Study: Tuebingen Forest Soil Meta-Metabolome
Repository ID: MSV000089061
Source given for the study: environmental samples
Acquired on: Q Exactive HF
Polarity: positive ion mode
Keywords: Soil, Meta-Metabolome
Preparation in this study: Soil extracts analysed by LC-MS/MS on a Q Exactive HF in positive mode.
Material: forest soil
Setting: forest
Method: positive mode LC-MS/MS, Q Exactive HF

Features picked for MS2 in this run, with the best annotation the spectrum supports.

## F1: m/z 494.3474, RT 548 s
57.071 10 C4H9+
74.097 100
81.070 9 C6H9+
93.070 6 C7H9+
95.086 11 C7H11+
107.086 9 C8H11+
109.101 10 C8H13+
119.086 5 C9H11+
121.101 7
133.101 10
135.117 6
147.117 6
173.132 6
479.275 6
Result: The ion is C28H48NO6+. Confidence 0.98.

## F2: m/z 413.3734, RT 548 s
57.071 14 C4H9+
60.045 12 C2H6NO+
74.097 100 C4H12N+
81.070 19 C6H9+
93.070 17 C7H9+
95.086 21 C7H11+
107.086 18 C8H11+
109.102 14 C8H13+
119.085 13 C9H11+
121.101 20
133.101 19
173.132 12
185.096 29
299.089 15
Result: The ion is C24H49N2O3+. Another ion of the same compound would help confirm this. Confidence 0.93.

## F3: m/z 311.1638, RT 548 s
185.096 8 C13H13O+
195.117 16 C15H15+
208.088 6
222.104 24 C16H14O+•
223.111 73 C16H15O+
224.116 17
225.127 17 C16H17O+
250.135 7
265.158 100 C19H21O+
266.162 23
267.174 20 C19H23O+
283.169 79 C19H23O2+
284.172 19
311.164 10 C20H23O3+ precursor
Result: The ion is C20H23O3+. Confidence 0.97.

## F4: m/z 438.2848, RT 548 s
67.055 30 C5H7+
69.070 38 C5H9+
74.097 100
81.070 70 C6H9+
93.070 31 C7H9+
95.086 63 C7H11+
107.086 43 C8H11+
109.101 50 C8H13+
119.086 29 C9H11+
121.101 37
133.101 35
135.117 28
161.132 26 C12H17+
285.220 38
Result: The ion is C24H40NO6+. Confidence 0.99.

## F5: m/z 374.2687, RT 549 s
74.097 21 C4H12N+
95.086 20 C7H11+
109.101 67 C8H13+
123.117 28 C9H15+
131.085 42
133.101 79
147.117 23
159.117 28
173.132 100
174.136 17
185.132 17 C14H17+
255.210 84 C19H27+
256.214 20
315.231 60 C21H31O2+
Result: C23H36NO3+; most likely C23H35NO3 as [M+H]+. No structure assigned. Confidence 0.93.

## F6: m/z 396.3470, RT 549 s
57.071 12 C4H9+
69.070 7 C5H9+
74.097 100
81.070 12 C6H9+
95.086 14 C7H11+
105.070 8 C8H9+
107.086 12 C8H11+
109.102 10 C8H13+
121.102 9
133.101 10
145.102 8
163.075 18 C10H11O2+
185.096 13
187.112 8 C13H15O+
Result: The ion is C24H46NO3+. Confidence 1.00.

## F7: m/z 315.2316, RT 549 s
95.086 22 C7H11+
109.101 73 C8H13+
123.117 37 C9H15+
131.086 48
133.101 100
147.117 25
149.096 14 C10H13O+
159.117 24
173.132 59
185.132 17 C14H17+
187.112 30 C13H15O+
199.148 17 C15H19+
255.210 40 C19H27+
285.185 67 C19H25O2+
Result: The ion is C21H31O2+. Confidence 1.00. May be an in-source fragment of F5.

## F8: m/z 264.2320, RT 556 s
60.045 93 C2H6NO+
69.070 11 C5H9+
71.050 12 C4H7O+
81.070 45 C6H9+
93.070 14 C7H9+
95.086 34 C7H11+
107.086 15 C8H11+
109.101 24 C8H13+
121.101 100
122.105 11
123.117 16 C9H15+
135.117 14
149.132 29 C11H17+
205.195 27 C15H25+
Result: The ion is C17H30NO+. Confidence 1.00.
Chance of each structure for C17H29NO [M+H]+: CC(=O)NC1(C)CCC(C(C)=CC=CC(C)C)CC1 (0.16); CC(=O)NC(C)(CCC=C(C)C)C1CC=C(C)CC1 (in silico) (0.06); CC(=O)NC12CCCC(C)(CCC3C1CC3(C)C)C2 (0.04); something else (0.74)

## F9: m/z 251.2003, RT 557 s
81.070 14 C6H9+
95.086 28 C7H11+
107.086 11 C8H11+
109.101 25 C8H13+
121.101 15
123.117 10 C9H15+
135.117 13
137.132 10 C10H17+
155.085 8
191.179 100 C14H23+
192.183 17
215.179 10 C16H23+
233.190 14 C16H25O+
251.202 11 C16H27O2+ precursor
Result: C16H27O2+; most likely C16H26O2 as [M+H]+. No structure assigned. Confidence 0.97.
Chance of each structure for C16H26O2 [M+H]+: Sclareolide, CC1(C)CCCC2(C)C1CCC1(C)OC(=O)CC12 (0.38); CC1CCC2C(C)(C)CCCC23CC(=O)OC13C (0.04); CC1CC2C(C)(C)CCCC2(C)C2CC(=O)OC12 (0.04); CC1CCCC2(C)C1CCC(C)C21CCC(=O)O1 (0.03); something else (0.51)

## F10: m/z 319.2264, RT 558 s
81.070 25 C6H9+
95.086 19 C7H11+
107.086 18 C8H11+
109.101 57 C8H13+
121.065 33 C8H9O+
123.117 38 C9H15+
147.117 20
199.148 28 C15H19+
217.159 74 C15H21O+
255.211 26 C19H27+
263.164 100 C16H23O3+
264.167 21
273.221 28 C19H29O+
319.227 62 C20H31O3+ precursor
Result: The ion is C20H31O3+. Confidence 1.00.

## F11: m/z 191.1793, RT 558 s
55.055 7 C4H7+
69.070 27 C5H9+
81.070 10 C6H9+
83.086 17 C6H11+
93.070 24 C7H9+
95.086 58 C7H11+
97.101 7 C7H13+
107.086 37 C8H11+
109.101 50 C8H13+
121.101 56
135.117 71
136.120 8
149.132 33 C11H17+
191.179 100 C14H23+ precursor
Result: The ion is C14H23+. Confidence 1.00.

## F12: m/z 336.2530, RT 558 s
109.101 49 C8H13+
123.117 71 C9H15+
125.096 26 C8H13O+
133.101 15
135.117 13
147.117 17
151.112 17 C10H15O+
173.132 10
193.122 15 C12H17O2+
199.148 9
255.210 32 C19H27+
273.221 18 C19H29O+
301.216 100 C20H29O2+
302.219 27
Result: C20H34NO3+; most likely C20H30O3 as [M+NH4]+. No structure assigned. Confidence 0.99.

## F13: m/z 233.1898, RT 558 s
81.070 24 C6H9+
95.086 48 C7H11+
107.086 25 C8H11+
109.101 37 C8H13+
119.086 57 C9H11+
121.101 27
123.117 43 C9H15+
133.101 24
145.101 25
159.117 45
173.132 25
189.164 47 C14H21+
215.179 82 C16H23+
233.190 100 C16H25O+ precursor
Result: The ion is C16H25O+. Confidence 1.00.

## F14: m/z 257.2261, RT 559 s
69.071 29 C5H9+
81.070 26 C6H9+
95.086 42 C7H11+
105.070 28 C8H9+
109.101 34 C8H13+
119.086 29 C9H11+
133.101 81
145.101 31
147.117 26
159.117 34
173.133 36
187.148 31 C14H19+
201.164 47 C15H21+
257.226 100 C19H29+ precursor
Result: The ion is C19H29+. Confidence 1.00.

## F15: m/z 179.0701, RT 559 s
81.070 16 C6H9+
83.086 17
93.070 18 C7H9+
95.086 17 C7H11+
107.086 20 C8H11+
111.969 20
119.049 23 C8H7O+
119.086 13
121.101 49
133.101 13
135.117 13
147.044 91 C9H7O2+
163.039 26 C9H7O3+
179.069 100 C10H11O3+ precursor
Result: C10H11O3+; most likely C10H10O3 as [M+H]+. No structure assigned. Confidence 0.91.

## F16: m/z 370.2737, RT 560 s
55.055 11 C4H7+
57.071 27 C4H9+
67.055 14 C5H7+
69.071 25 C5H9+
74.097 100 C4H12N+
81.070 29 C6H9+
83.086 25 C6H11+
95.086 33 C7H11+
97.102 22 C7H13+
107.086 14 C8H11+
109.101 25 C8H13+
121.101 13
133.101 15
135.117 12
Result: The ion is C24H36NO2+. Confidence 0.98.

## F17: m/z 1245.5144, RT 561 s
195.062 58 C8H12NaO4+
281.099 100 C12H18NaO6+
282.102 12
367.136 67 C16H24NaO8+
368.139 14
453.172 43 C20H30NaO10+
454.176 9
539.209 27
625.245 20
643.254 9
711.282 14
797.319 14 C36H54NaO18+
883.357 9 C40H60NaO20+
1245.512 55 C56H86NaO29+ precursor
Result: C56H86NaO29+; most likely C56H86O29 as [M+Na]+. No structure assigned. Confidence 0.93.
Chance of each structure for C56H86O29 [M+Na]+: CC(O)CC(=O)OC(C)CC(=O)OC(C)CC(=O)OC(C)CC(=O)OC(C)CC(=O)OC(C)CC(=O)OC(C)CC(=O)OC(C)CC(=O)OC(C)CC(=O)OC(C)CC(=O)OC(C)CC(=O)OC(C)CC(=O)OC(C)CC(=O)OC(C)CC(=O)O (in silico) (0.22); something else (0.78)

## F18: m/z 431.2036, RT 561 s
79.055 45 C6H7+
81.070 87 C6H9+
93.070 51 C7H9+
95.086 46 C7H11+
105.070 40 C8H9+
107.086 73 C8H11+
119.086 34 C9H11+
121.028 50 C7H5O2+
121.065 67 C8H9O+
121.101 37
135.080 92 C9H11O+
147.080 100 C10H11O+
163.075 51 C10H11O2+
189.127 41 C13H17O+
Result: C22H32NaO7+; most likely C22H32O7 as [M+Na]+. No structure assigned. Confidence 0.93.

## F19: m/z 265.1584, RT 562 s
81.070 8 C6H9+
95.086 9 C7H11+
181.101 9 C14H13+
195.117 100 C15H15+
196.120 18
207.117 13 C16H15+
211.112 11 C15H15O+
216.824 8
223.148 10 C17H19+
225.127 21 C16H17O+
232.124 22 C18H16+•
247.148 21 C19H19+
250.135 11 C18H18O+•
265.158 54 C19H21O+ precursor
Result: The ion is C19H21O+. Confidence 0.99.

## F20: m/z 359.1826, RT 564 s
81.070 11 C6H9+
93.070 14 C7H9+
95.086 12 C7H11+
97.065 17 C6H9O+
107.086 19 C8H11+
109.065 39 C7H9O+
111.081 6 C7H11O+
121.065 7 C8H9O+
121.101 8
123.081 100 C8H11O+
124.084 10
135.117 41
227.179 8 C17H23+
359.182 28 C19H28NaO5+ precursor
Result: The ion is C19H28NaO5+. Another ion of the same compound would help confirm this. Confidence 0.90.

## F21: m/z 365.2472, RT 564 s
57.071 17 C4H9+
67.055 19 C5H7+
74.097 90
81.070 31 C6H9+
95.086 34 C7H11+
107.086 25 C8H11+
109.102 27 C8H13+
121.101 21
133.101 17
135.117 19
267.174 45 C19H23O+
268.182 100 C19H24O+•
269.186 24
365.247 83 C25H33O2+ precursor
Result: The ion is C25H33O2+. Confidence 0.97.

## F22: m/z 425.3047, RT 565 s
57.071 21 C4H9+
69.070 100 C5H9+
74.097 19
81.070 26 C6H9+
83.086 32 C6H11+
93.070 16 C7H9+
95.086 30 C7H11+
107.086 24 C8H11+
109.101 16 C8H13+
121.101 20
173.096 18 C12H13O+
199.112 15 C14H15O+
265.159 17 C19H21O+
407.294 50 C28H39O2+
Result: The ion is C28H41O3+. Confidence 1.00.

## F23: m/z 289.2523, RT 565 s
69.070 6 C5H9+
81.070 8 C6H9+
93.070 5 C7H9+
95.086 19 C7H11+
107.086 8 C8H11+
109.101 14 C8H13+
121.101 12
123.117 5 C9H15+
135.117 15
137.133 5 C10H17+
149.132 10 C11H17+
191.179 100 C14H23+
192.183 18
289.253 5 C20H33O+ precursor
Result: The ion is C20H33O+. Confidence 1.00.

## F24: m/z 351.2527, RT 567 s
81.070 42 C6H9+
83.086 38 C6H11+
93.070 25 C7H9+
95.086 52 C7H11+
97.102 27 C7H13+
107.086 42 C8H11+
109.101 45 C8H13+
121.101 100
123.117 33 C9H15+
135.117 49
149.132 73 C11H17+
245.226 28 C18H29+
273.221 87 C19H29O+
291.232 97 C19H31O2+
Result: C21H35O4+; most likely C21H34O4 as [M+H]+. No structure assigned. Confidence 0.97.

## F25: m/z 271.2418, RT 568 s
69.071 16 C5H9+
81.070 22 C6H9+
95.086 26 C7H11+
107.086 16 C8H11+
109.101 100 C8H13+
119.086 17 C9H11+
121.101 14
133.101 16
147.080 16
147.117 17
159.117 18
189.127 18
201.164 14 C15H21+
271.241 30 C20H31+ precursor
Result: The ion is C20H31+. Confidence 1.00.

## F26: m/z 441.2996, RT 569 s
69.071 92 C5H9+
74.097 84
81.070 100 C6H9+
83.086 61 C6H11+
95.086 82 C7H11+
99.081 57 C6H11O+
107.086 68 C8H11+
109.102 61 C8H13+
119.086 49 C9H11+
121.101 59
133.101 49
147.117 47
161.133 56 C12H17+
382.207 55
Result: The ion is C28H41O4+. Confidence 0.94.

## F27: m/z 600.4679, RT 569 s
57.071 6 C4H9+
74.097 30
81.070 5 C6H9+
87.045 6 C4H7O2+
89.060 100 C4H9O2+
90.063 5
93.070 5 C7H9+
95.086 7 C7H11+
107.086 7 C8H11+
109.101 8 C8H13+
121.101 5
133.086 46
177.112 11 C8H17O4+
187.112 9 C13H15O+
Result: The ion is C30H66NO10+. Confidence 0.99.

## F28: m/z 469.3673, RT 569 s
74.097 92
81.070 61 C6H9+
93.070 44 C7H9+
95.086 100 C7H11+
107.086 63 C8H11+
109.101 84 C8H13+
119.086 50 C9H11+
121.101 56
123.117 54 C9H15+
133.101 88
135.117 59
147.117 43
159.117 43
161.133 46 C12H17+
Result: The ion is C31H49O3+. Confidence 0.99.

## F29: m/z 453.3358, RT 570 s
74.097 41
81.070 37 C6H9+
93.070 30 C7H9+
95.086 54 C7H11+
107.086 46 C8H11+
109.102 47 C8H13+
119.086 30 C9H11+
121.101 45
123.117 25 C9H15+
133.101 37
135.117 35
147.117 26
173.132 29
453.339 100 C30H45O3+ precursor
Result: The ion is C30H45O3+. Confidence 1.00.

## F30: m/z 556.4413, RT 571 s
57.071 6 C4H9+
74.097 46
87.044 4
89.060 100 C4H9O2+
90.063 4
95.086 4
107.086 3
109.102 3
121.101 2
133.086 48
134.089 3
177.112 12 C8H17O4+
371.228 4
465.311 3
Result: The ion is C28H62NO9+. Confidence 1.00.

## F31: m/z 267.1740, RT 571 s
95.086 7 C7H11+
155.085 60 C12H11+
156.089 7
173.132 9
181.101 7 C14H13+
183.117 6 C14H15+
192.093 8
197.132 18 C15H17+
207.117 24 C16H15+
213.127 7 C15H17O+
224.119 25 C16H16O+•
225.127 100 C16H17O+
226.131 20
267.174 32 C19H23O+ precursor
Result: The ion is C19H23O+. Confidence 1.00.

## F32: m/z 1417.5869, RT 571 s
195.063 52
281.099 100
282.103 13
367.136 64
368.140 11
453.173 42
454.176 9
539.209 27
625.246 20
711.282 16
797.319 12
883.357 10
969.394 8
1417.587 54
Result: No annotation.

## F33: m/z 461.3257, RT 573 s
57.071 35 C4H9+
69.070 100 C5H9+
74.097 94
81.070 39 C6H9+
83.086 71 C6H11+
93.070 43 C7H9+
95.086 49 C7H11+
107.086 35 C8H11+
109.102 37 C8H13+
121.065 39 C8H9O+
121.101 32
133.101 40
145.101 26
305.247 44 C20H33O2+
Result: The ion is C28H45O5+. Confidence 0.98.
